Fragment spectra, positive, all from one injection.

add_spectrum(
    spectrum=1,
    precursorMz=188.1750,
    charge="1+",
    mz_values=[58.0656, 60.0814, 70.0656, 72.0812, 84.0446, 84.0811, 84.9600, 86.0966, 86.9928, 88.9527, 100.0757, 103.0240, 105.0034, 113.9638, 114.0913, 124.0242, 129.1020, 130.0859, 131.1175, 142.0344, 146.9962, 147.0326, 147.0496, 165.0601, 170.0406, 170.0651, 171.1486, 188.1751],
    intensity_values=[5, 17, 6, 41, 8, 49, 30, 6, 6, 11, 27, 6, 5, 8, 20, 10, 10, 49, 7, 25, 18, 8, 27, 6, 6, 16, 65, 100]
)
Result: Likely formula C9H21N3O ([M+H]+, ion C9H22N3O+). Estimated probability 0.95. RT 69 s.
Possible structures for C9H21N3O [M+H]+ (probability): N1-Acetylspermidine, CC(=O)NCCCNCCCCN (26%); N8-Acetylspermidine, CC(=O)NCCCCNCCCN (22%); something else (52%)
Fragment ions: 188.1751 precursor; 171.1486 C9H19N2O+ (loss of NH3); 131.1175 C6H15N2O+ (loss of C3H7N); 129.1020 C6H13N2O+ (loss of C3H9N); 114.0913 C6H12NO+ (loss of C3H10N2); 100.0757 C5H10NO+ (loss of C4H12N2); 86.0966 C5H12N+; 84.0811 C5H10N+; 84.0446 C4H6NO+; 72.0812 C4H10N+; 70.0656 C4H8N+; 60.0814 C3H10N+; 58.0656 C3H8N+

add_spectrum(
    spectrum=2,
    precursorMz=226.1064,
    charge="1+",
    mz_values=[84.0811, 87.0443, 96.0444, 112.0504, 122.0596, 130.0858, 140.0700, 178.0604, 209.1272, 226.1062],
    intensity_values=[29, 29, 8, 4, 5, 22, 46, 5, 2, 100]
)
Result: Ion formula probably C11H16NO4+. Estimated probability 0.67. RT 80 s.
Fragment ions: 226.1062 precursor; 140.0700 C7H10NO2+ (loss of C4H6O2); 130.0858 C6H12NO2+ (loss of C5H4O2); 122.0596 C7H8NO+; 96.0444 C5H6NO+; 87.0443 C4H7O2+; 84.0811 C5H10N+

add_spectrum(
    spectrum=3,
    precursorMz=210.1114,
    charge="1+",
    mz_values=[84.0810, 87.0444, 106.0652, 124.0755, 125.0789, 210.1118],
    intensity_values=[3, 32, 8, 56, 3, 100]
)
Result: The ion is C11H16NO3+. Estimated probability 0.99. RT 81 s.
Fragment ions: 210.1118 precursor; 124.0755 C7H10NO+ (loss of C4H6O2); 106.0652 C7H8N+; 87.0444 C4H7O2+; 84.0810 C5H10N+

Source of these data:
Listed for the study as a whole: Bacteria, Fungi
Acquired on: Q Exactive Plus
Preparation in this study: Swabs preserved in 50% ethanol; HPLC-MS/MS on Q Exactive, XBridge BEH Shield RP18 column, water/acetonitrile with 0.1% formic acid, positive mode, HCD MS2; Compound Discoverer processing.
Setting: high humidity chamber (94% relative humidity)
Material: building material coupon swab
Project: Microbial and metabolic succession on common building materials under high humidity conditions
